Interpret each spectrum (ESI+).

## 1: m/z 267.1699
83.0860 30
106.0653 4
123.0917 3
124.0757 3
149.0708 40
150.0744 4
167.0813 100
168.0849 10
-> Best ion formula, uncertain: C14H23N2O3+. Eluted at 124 s.
Peak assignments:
  83.0860 C6H11+
  149.0708 C8H9N2O+
  167.0813 C8H11N2O2+

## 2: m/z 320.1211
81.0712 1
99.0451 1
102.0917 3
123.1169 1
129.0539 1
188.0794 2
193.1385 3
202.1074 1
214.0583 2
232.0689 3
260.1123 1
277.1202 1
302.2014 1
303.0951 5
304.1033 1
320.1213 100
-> Ion C13H19N3NaO5+, likely [M+Na]+ of C13H19N3O5; structure open. Likely class: Benzene and substituted derivatives. Eluted at 128 s.
Peak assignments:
  81.0712 C6H9+
  99.0451 C5H7O2+
  102.0917 C5H12NO+
  123.1169 C9H15+
  129.0539 C6H9O3+
  188.0794 C8H11N3NaO+
  202.1074 C9H16NO4+
  214.0583 C9H9N3NaO2+
  232.0689 C9H11N3NaO3+ (loss of C4H8O2)
  260.1123 C12H17N2NaO3+•
  303.0951 C13H16N2NaO5+ (loss of NH3)
  304.1033 C13H17N2NaO5+•
  320.1213 precursor

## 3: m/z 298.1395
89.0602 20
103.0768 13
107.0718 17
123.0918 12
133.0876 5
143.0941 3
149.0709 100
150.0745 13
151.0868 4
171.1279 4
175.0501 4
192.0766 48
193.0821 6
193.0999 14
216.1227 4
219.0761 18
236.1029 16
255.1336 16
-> Ion C13H20N3O5+, likely [M+H]+ of C13H19N3O5; structure open. Likely class: Benzene and substituted derivatives. Eluted at 128 s.
Peak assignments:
  89.0602 C4H9O2+
  123.0918 C7H11N2+
  149.0709 C8H9N2O+
  192.0766 C9H10N3O2+
  216.1227 C10H18NO4+ (loss of C3H2N2O)
  219.0761 C11H11N2O3+ (loss of C2H9NO2)
  236.1029 C11H14N3O3+ (loss of C2H6O2)
  255.1336 C12H19N2O4+ (loss of HNCO)

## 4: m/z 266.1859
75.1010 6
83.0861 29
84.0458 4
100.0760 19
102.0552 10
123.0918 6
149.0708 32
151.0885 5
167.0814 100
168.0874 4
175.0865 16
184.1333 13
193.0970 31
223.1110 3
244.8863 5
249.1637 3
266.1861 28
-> Composition C14H24N3O2+; not identified further. Likely class: Benzene and substituted derivatives. Eluted at 129 s.
Peak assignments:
  83.0861 C6H11+
  100.0760 C5H10NO+
  102.0552 C4H8NO2+
  123.0918 C7H11N2+
  149.0708 C8H9N2O+
  167.0814 C8H11N2O2+ (loss of C6H13N)
  184.1333 C10H18NO2+ (loss of C4H6N2)
  193.0970 C10H13N2O2+ (loss of C4H11N)
  266.1861 precursor

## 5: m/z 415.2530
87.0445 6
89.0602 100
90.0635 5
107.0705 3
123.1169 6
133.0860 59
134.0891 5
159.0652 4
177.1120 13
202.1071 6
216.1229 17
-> Formula C18H38O10, ion [M+H]+. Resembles Nonaethylene glycol (C(COCCO)OCCOCCOCCOCCOCCOCCOCCO) but not peak for peak; possibly an isomer. Compound class: Organooxygen compounds. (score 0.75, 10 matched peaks). Eluted at 134 s.
Peak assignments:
  87.0445 C4H7O2+
  89.0602 C4H9O2+
  107.0705 C4H11O3+
  177.1120 C8H17O4+

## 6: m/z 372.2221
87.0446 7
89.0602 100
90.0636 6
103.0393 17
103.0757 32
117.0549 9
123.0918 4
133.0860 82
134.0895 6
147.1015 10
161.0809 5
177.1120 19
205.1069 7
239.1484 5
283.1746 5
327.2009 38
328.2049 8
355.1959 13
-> Ion C15H34NO9+, likely [M+NH4]+ of C15H30O9; structure open. Likely class: Carboxylic acids and derivatives. Eluted at 135 s.
Peak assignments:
  87.0446 C4H7O2+
  89.0602 C4H9O2+
  103.0393 C4H7O3+
  103.0757 C5H11O2+
  117.0549 C5H9O3+
  147.1015 C7H15O3+
  161.0809 C7H13O4+
  177.1120 C8H17O4+
  239.1484 C10H23O6+
  283.1746 C12H27O7+ (loss of C3H7NO2)
  327.2009 C14H31O8+ (loss of CH3NO)
  355.1959 C15H31O9+ (loss of NH3)
Ranked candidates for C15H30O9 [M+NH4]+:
  O=C(O)CCOCCOCCOCCOCCOCCOCCO: 0.43
  COC(=O)COCCOCCOCCOCCOCCOCCO: 0.09
  not listed: 0.48

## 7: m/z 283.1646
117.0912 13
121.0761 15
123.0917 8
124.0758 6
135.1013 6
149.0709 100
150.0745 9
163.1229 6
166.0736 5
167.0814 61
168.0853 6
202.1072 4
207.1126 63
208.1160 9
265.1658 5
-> Ion C14H23N2O4+, likely [M+H]+ of C14H22N2O4; structure open. Likely class: Benzene and substituted derivatives. Eluted at 135 s.
Peak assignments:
  117.0912 C6H13O2+
  121.0761 C7H9N2+
  123.0917 C7H11N2+
  124.0758 C7H10NO+
  135.1013 C6H15O3+
  149.0709 C8H9N2O+
  163.1229 C10H15N2+
  167.0814 C8H11N2O2+
  207.1126 C11H15N2O2+ (loss of C3H8O2)

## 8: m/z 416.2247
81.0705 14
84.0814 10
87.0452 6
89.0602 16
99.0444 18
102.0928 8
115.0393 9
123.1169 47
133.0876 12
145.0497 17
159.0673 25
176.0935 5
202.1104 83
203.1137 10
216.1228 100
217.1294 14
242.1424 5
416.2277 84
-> Ion C20H34NO8+, likely [M+H]+ of C20H33NO8; structure open. Eluted at 138 s.
Peak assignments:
  81.0705 C6H9+
  84.0814 C5H10N+
  87.0452 C4H7O2+
  89.0602 C4H9O2+
  99.0444 C5H7O2+
  115.0393 C5H7O3+
  123.1169 C9H15+
  145.0497 C6H9O4+
  159.0673 C10H9NO+•
  216.1228 C10H18NO4+
  416.2277 precursor

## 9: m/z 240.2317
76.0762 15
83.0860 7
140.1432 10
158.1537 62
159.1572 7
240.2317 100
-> Composition C15H30NO+; not identified further. Likely class: Organonitrogen compounds. Eluted at 140 s.
Peak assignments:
  76.0762 C3H10NO+
  83.0860 C6H11+
  140.1432 C9H18N+
  158.1537 C9H20NO+ (loss of C6H10)
  240.2317 precursor

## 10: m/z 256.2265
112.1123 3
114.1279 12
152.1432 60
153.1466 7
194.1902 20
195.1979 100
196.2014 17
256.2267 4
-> Composition C15H30NO2+; not identified further. Eluted at 140 s.
Peak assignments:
  114.1279 C7H16N+
  152.1432 C10H18N+
  194.1902 C13H24N+ (loss of C2H6O2)
  256.2267 precursor

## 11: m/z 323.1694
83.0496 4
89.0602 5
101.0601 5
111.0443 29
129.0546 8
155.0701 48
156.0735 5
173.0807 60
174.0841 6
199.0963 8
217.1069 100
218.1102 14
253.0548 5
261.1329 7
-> Composition C14H27O8+; not identified further. Likely class: Fatty Acyls. Eluted at 142 s.
Peak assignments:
  83.0496 C5H7O+
  89.0602 C4H9O2+
  101.0601 C5H9O2+
  111.0443 C6H7O2+
  129.0546 C6H9O3+
  173.0807 C8H13O4+
  217.1069 C10H17O5+
  261.1329 C12H21O6+ (loss of C2H6O2)

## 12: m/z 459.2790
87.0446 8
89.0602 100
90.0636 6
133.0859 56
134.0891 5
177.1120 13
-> Best structure, with high confidence: decaethylene glycol, OCCOCCOCCOCCOCCOCCOCCOCCOCCOCCO (C20H42O11, [M+H]+). Likely class: Organooxygen compounds. Eluted at 143 s.
Peak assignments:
  87.0446 C4H7O2+
  89.0602 C4H9O2+ (piece *CCOCCO)
  177.1120 C8H17O4+ (piece *CCOCCOCCOCCO)
Ranked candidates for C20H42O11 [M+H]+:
  decaethylene glycol, OCCOCCOCCOCCOCCOCCOCCOCCOCCOCCO: 0.91
  not listed: 0.09

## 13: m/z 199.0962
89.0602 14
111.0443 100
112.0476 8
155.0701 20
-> Composition C10H15O4+; not identified further. Eluted at 145 s.
Peak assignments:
  89.0602 C4H9O2+
  111.0443 C6H7O2+ (loss of C4H8O2)

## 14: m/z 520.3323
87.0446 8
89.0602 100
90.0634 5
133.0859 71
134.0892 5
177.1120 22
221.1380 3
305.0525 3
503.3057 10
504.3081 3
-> [M+NH4]+, C22H46O12, OCCOCCOCCOCCOCCOCCOCCOCCOCCOCCOCCO, undecaethylene glycol [level 2]. (Organic oxygen compounds / Organooxygen compounds). Eluted at 148 s.
Peak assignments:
  87.0446 C4H7O2+
  89.0602 C4H9O2+ (piece *CCOCCO)
  177.1120 C8H17O4+ (piece *CCOCCOCCOCCO)
  221.1380 C10H21O5+ (piece *CCOCCOCCOCCOCCO)
  503.3057 C22H47O12+ (loss of NH3)

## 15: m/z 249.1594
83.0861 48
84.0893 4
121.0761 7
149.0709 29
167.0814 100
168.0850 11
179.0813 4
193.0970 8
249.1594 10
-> Ion C14H21N2O2+, likely [M+H]+ of C14H20N2O2; structure open. Likely class: Benzene and substituted derivatives. Eluted at 148 s.
Peak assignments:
  83.0861 C6H11+
  121.0761 C7H9N2+
  149.0709 C8H9N2O+
  167.0814 C8H11N2O2+ (loss of C6H10)
  179.0813 C9H11N2O2+ (loss of C5H10)
  193.0970 C10H13N2O2+ (loss of C4H8)
  249.1594 precursor

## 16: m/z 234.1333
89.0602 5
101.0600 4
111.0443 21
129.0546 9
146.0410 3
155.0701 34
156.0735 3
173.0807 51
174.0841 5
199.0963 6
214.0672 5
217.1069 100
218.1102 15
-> Composition C10H20NO5+; not identified further. Eluted at 150 s.
Peak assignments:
  89.0602 C4H9O2+
  101.0600 C5H9O2+
  111.0443 C6H7O2+
  129.0546 C6H9O3+
  173.0807 C8H13O4+ (loss of C2H7NO)
  199.0963 C10H15O4+ (loss of H2O + NH3)
  217.1069 C10H17O5+ (loss of NH3)

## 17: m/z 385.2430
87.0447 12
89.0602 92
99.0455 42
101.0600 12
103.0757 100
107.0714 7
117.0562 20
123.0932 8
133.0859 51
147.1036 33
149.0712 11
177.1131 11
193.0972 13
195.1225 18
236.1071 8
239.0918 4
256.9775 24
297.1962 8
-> Ion C17H37O9+, likely [M+H]+ of C17H36O9; structure open. Likely class: Organooxygen compounds. Eluted at 151 s.
Peak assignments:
  87.0447 C4H7O2+
  89.0602 C4H9O2+
  101.0600 C5H9O2+
  103.0757 C5H11O2+
  107.0714 C4H11O3+
  177.1131 C8H17O4+
  195.1225 C8H19O5+
Ranked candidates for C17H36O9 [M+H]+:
  COCCOCCOCCOCCOCCOCCOCCOCCO: 0.62
  not listed: 0.38

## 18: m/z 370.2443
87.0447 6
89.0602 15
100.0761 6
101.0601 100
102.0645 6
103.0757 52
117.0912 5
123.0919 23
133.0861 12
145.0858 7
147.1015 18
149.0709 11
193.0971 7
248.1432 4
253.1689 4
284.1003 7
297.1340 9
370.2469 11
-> Ion C16H36NO8+, likely [M+NH4]+ of C16H32O8; structure open. Eluted at 152 s.
Peak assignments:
  87.0447 C4H7O2+
  89.0602 C4H9O2+
  101.0601 C5H9O2+
  103.0757 C5H11O2+
  117.0912 C6H13O2+
  145.0858 C7H13O3+
  147.1015 C7H15O3+
  370.2469 precursor
Ranked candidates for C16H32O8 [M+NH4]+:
  CCC(=O)OCCOCCOCCOCCOCCOCCOC: 0.19
  COCCOCCOCCOCCOCCOCCOCC1CO1: 0.13
  COCCOCCOCCOCCOCCOCCOCCC=O: 0.09
  COCCOCCOCCOCCOCCOCCOCC(C)=O (in silico): 0.04
  not listed: 0.55

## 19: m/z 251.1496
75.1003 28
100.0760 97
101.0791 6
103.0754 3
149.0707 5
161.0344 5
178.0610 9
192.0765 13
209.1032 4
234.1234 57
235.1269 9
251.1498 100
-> Ion C12H19N4O2+, likely [M+H]+ of C12H18N4O2; structure open. Likely class: Benzene and substituted derivatives. Eluted at 154 s.
Peak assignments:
  100.0760 C5H10NO+
  149.0707 C8H9N2O+
  178.0610 C8H8N3O2+ (loss of C4H11N)
  192.0765 C9H10N3O2+ (loss of C3H9N)
  209.1032 C9H13N4O2+ (loss of C3H6)
  234.1234 C12H16N3O2+ (loss of NH3)
  251.1498 precursor

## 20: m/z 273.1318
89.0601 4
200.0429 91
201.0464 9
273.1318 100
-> Ion C12H18N4NaO2+, likely [M+Na]+ of C12H18N4O2; structure open. Likely class: Benzene and substituted derivatives. Another ion of the same compound would help confirm this. Eluted at 154 s.
Peak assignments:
  200.0429 C8H7N3NaO2+ (loss of C4H11N)
  273.1318 precursor

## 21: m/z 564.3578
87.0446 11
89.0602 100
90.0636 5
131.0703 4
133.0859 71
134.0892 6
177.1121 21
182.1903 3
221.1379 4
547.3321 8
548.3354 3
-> [M+NH4]+, C24H50O13, C(COCCOCCOCCOCCOCCOCCOCCOCCO)OCCOCCOCCO, dodecaethylene glycol [level 2]. Class: Organic oxygen compounds / Organooxygen compounds. Eluted at 155 s.
Peak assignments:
  87.0446 C4H7O2+
  89.0602 C4H9O2+ (piece *CCOCCO)
  131.0703 C6H11O3+
  177.1121 C8H17O4+ (piece *CCOCCOCCOCCO)
  221.1379 C10H21O5+ (piece *CCOCCOCCOCCOCCO)
  547.3321 C24H51O13+ (loss of NH3)

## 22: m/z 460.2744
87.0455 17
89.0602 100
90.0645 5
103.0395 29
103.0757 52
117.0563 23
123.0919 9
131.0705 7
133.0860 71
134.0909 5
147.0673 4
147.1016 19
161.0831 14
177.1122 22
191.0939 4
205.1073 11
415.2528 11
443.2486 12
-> Composition C19H42NO11+; not identified further. Likely class: Carboxylic acids and derivatives. Eluted at 156 s.
Peak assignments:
  87.0455 C4H7O2+
  89.0602 C4H9O2+
  103.0395 C4H7O3+
  103.0757 C5H11O2+
  131.0705 C6H11O3+
  147.1016 C7H15O3+
  161.0831 C10H11NO+•
  177.1122 C8H17O4+
  205.1073 C9H17O5+
  415.2528 C18H39O10+ (loss of CH3NO)
  443.2486 C19H39O11+ (loss of NH3)

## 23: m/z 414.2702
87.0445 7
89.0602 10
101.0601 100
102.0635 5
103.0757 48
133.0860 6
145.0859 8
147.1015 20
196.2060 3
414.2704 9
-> Ion C18H40NO9+, likely [M+NH4]+ of C18H36O9; structure open. Eluted at 157 s.
Peak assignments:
  87.0445 C4H7O2+
  89.0602 C4H9O2+
  101.0601 C5H9O2+
  103.0757 C5H11O2+
  145.0859 C7H13O3+
  147.1015 C7H15O3+
  414.2704 precursor
Ranked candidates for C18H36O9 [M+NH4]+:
  CCOC(=O)CCOCCOCCOCCOCCOCCOCCOC: 0.38
  COCCOCCOCCOCCOCCOCCOCCOCCC=O: 0.15
  COCCOCCOCCOCCOCCOCCOCCCC(=O)OC (in silico): 0.04
  not listed: 0.43

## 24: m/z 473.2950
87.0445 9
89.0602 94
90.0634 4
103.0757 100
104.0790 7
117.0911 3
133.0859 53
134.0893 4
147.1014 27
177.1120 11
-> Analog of undecaethylene glycol (OCCOCCOCCOCCOCCOCCOCCOCCOCCOCCOCCO); mass difference -30.0106, -CH2O. Likely C21H44O11, observed as [M+H]+. The scaffold is a hypothesis. Eluted at 159 s.
Peak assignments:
  87.0445 C4H7O2+
  89.0602 C4H9O2+
  103.0757 C5H11O2+
  117.0911 C6H13O2+
  147.1014 C7H15O3+
  177.1120 C8H17O4+

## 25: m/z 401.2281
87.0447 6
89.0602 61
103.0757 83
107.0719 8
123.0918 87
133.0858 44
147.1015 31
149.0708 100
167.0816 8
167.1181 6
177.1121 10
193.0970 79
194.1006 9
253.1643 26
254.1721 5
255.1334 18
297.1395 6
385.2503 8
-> Ion C19H33N2O7+, likely [M+H]+ of C19H32N2O7; structure open. Eluted at 160 s.
Peak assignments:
  87.0447 C4H7O2+
  89.0602 C4H9O2+
  103.0757 C5H11O2+
  123.0918 C7H11N2+
  147.1015 C7H15O3+
  149.0708 C8H9N2O+
  167.0816 C8H11N2O2+
  167.1181 C9H15N2O+
  177.1121 C8H17O4+
  193.0970 C10H13N2O2+
  253.1643 C11H25O6+
  255.1334 C12H19N2O4+

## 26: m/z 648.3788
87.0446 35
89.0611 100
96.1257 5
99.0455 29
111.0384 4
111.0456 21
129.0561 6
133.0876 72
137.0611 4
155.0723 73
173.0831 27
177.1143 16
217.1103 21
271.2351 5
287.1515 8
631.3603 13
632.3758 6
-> Composition C28H58NO15+; not identified further. Eluted at 160 s.
Peak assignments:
  87.0446 C4H7O2+
  89.0611 C4H9O2+
  99.0455 C5H7O2+
  129.0561 C6H9O3+
  137.0611 C8H9O2+
  173.0831 C11H11NO+•
  177.1143 C11H15NO+•
  217.1103 C13H15NO2+•

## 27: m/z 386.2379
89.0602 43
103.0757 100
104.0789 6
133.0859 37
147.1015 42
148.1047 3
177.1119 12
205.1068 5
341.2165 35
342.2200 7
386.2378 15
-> Ion C16H36NO9+, likely [M+NH4]+ of C16H32O9; structure open. Likely class: Carboxylic acids and derivatives. Eluted at 161 s.
Peak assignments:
  89.0602 C4H9O2+
  103.0757 C5H11O2+
  147.1015 C7H15O3+
  177.1119 C8H17O4+
  205.1068 C9H17O5+
  341.2165 C15H33O8+ (loss of CH3NO)
  386.2378 precursor
Ranked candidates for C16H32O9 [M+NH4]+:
  COCCOCCOCCOCCOCCOCCOCCOC=O: 0.49
  COCCOCCOCCOCCOCCOCCOCCC(=O)O: 0.17
  not listed: 0.34

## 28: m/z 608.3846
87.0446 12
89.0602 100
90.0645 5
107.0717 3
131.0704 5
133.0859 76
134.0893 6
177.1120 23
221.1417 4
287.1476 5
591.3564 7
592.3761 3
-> Tentative: HO-PEG13-OH (C26H54O14, [M+NH4]+), OCCOCCOCCOCCOCCOCCOCCOCCOCCOCCOCCOCCOCCO, or a close isomer. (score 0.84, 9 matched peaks). Eluted at 162 s.
Peak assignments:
  87.0446 C4H7O2+
  89.0602 C4H9O2+
  177.1120 C8H17O4+

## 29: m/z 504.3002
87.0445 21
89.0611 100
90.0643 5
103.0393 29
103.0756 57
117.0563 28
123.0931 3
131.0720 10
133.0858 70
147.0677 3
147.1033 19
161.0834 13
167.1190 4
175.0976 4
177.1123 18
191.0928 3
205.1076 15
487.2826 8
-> Ion C21H46NO12+, likely [M+NH4]+ of C21H42O12; structure open. Likely class: Carboxylic acids and derivatives. Eluted at 163 s.
Peak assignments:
  87.0445 C4H7O2+
  89.0611 C4H9O2+
  103.0393 C4H7O3+
  103.0756 C5H11O2+
  161.0834 C10H11NO+•
  177.1123 C8H17O4+
  205.1076 C9H17O5+
Ranked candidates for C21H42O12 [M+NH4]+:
  COC(=O)COCCOCCOCCOCCOCCOCCOCCOCCOCCO: 0.21
  not listed: 0.79

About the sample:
Organism or sample type: Homo sapiens
Acquired on: Q Exactive
Study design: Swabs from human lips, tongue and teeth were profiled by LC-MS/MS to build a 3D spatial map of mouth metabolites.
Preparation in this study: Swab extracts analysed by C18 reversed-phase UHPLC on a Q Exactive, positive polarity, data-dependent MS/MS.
Method: C18 RP-UHPLC, Q Exactive, positive mode
Material: mouth swab
Dataset: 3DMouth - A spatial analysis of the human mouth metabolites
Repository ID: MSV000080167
